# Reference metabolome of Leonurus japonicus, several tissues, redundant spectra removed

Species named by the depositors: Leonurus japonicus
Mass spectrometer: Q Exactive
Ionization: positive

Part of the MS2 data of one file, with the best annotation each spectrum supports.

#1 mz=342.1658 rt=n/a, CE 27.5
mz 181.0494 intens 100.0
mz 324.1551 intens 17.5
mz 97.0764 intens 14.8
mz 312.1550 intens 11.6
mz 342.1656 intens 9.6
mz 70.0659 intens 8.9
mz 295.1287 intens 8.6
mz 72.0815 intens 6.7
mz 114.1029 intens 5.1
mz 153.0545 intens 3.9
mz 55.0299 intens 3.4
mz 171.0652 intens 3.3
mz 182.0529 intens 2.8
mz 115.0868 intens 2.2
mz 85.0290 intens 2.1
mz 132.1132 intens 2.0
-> Likely formula C15H23N3O6 ([M+H]+, ion C15H24N3O6+). Estimated probability 0.98.
Chance of each structure for C15H23N3O6 [M+H]+: COc1cc(C(=O)OCCCCN=C(N)NCO)cc(OC)c1O (in silico) (0.19); none of these (0.81)
Fragment ions: 342.1656 = precursor; 324.1551 = C15H22N3O5+; 312.1550 = C14H22N3O5+; 295.1287 = C14H19N2O5+; 181.0494 = C9H9O4+; 114.1029 = C5H12N3+; 97.0764 = C5H9N2+; 72.0815 = C4H10N+; 70.0659 = C4H8N+

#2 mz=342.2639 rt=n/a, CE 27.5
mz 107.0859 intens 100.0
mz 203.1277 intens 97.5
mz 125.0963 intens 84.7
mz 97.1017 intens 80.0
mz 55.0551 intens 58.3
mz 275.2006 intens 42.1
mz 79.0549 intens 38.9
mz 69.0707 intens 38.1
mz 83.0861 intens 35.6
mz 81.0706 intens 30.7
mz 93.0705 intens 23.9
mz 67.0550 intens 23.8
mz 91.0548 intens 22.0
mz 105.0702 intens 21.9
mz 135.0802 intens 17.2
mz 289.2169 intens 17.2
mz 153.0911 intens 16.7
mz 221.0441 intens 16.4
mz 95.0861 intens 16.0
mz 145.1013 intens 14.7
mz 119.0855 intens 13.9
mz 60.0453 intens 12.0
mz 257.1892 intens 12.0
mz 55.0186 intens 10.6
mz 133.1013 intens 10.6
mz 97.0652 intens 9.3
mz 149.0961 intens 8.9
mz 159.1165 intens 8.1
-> Likely formula C19H32O4 ([M+NH4]+, ion C19H36NO4+). Estimated probability 0.95.
Fragment ions: 289.2169 = C19H29O2+; 275.2006 = C18H27O2+; 203.1277 = C10H19O4+; 159.1165 = C12H15+; 153.0911 = C9H13O2+; 149.0961 = C10H13O+; 145.1013 = C11H13+; 135.0802 = C9H11O+; 133.1013 = C10H13+; 125.0963 = C8H13O+; 119.0855 = C9H11+; 107.0859 = C8H11+; 105.0702 = C8H9+; 97.1017 = C7H13+; 97.0652 = C6H9O+; 95.0861 = C7H11+; 93.0705 = C7H9+; 91.0548 = C7H7+; 83.0861 = C6H11+; 81.0706 = C6H9+; 79.0549 = C6H7+; 69.0707 = C5H9+; 67.0550 = C5H7+; 55.0551 = C4H7+; 55.0186 = C3H3O+

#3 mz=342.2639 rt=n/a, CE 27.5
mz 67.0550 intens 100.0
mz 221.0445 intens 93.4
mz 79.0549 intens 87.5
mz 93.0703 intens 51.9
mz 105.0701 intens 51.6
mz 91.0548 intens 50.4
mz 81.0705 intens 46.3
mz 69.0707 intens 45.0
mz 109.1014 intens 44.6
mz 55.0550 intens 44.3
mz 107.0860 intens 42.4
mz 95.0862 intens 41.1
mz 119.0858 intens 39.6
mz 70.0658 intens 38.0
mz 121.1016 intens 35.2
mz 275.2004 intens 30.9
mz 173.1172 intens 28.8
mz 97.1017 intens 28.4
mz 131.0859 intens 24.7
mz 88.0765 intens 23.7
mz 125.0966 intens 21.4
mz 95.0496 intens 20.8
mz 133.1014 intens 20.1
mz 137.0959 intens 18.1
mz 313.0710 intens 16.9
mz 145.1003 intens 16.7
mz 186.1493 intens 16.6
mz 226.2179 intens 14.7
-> Composition C19H36NO4+; not identified further. Estimated probability 1.00.
Fragment ions: 275.2004 = C18H27O2+; 226.2179 = C14H28NO+; 186.1493 = C10H20NO2+; 173.1172 = C9H17O3+; 137.0959 = C9H13O+; 133.1014 = C10H13+; 131.0859 = C10H11+; 125.0966 = C8H13O+; 121.1016 = C9H13+; 119.0858 = C9H11+; 109.1014 = C8H13+; 107.0860 = C8H11+; 105.0701 = C8H9+; 97.1017 = C7H13+; 95.0862 = C7H11+; 95.0496 = C6H7O+; 93.0703 = C7H9+; 91.0548 = C7H7+; 81.0705 = C6H9+; 79.0549 = C6H7+; 69.0707 = C5H9+; 67.0550 = C5H7+; 55.0550 = C4H7+
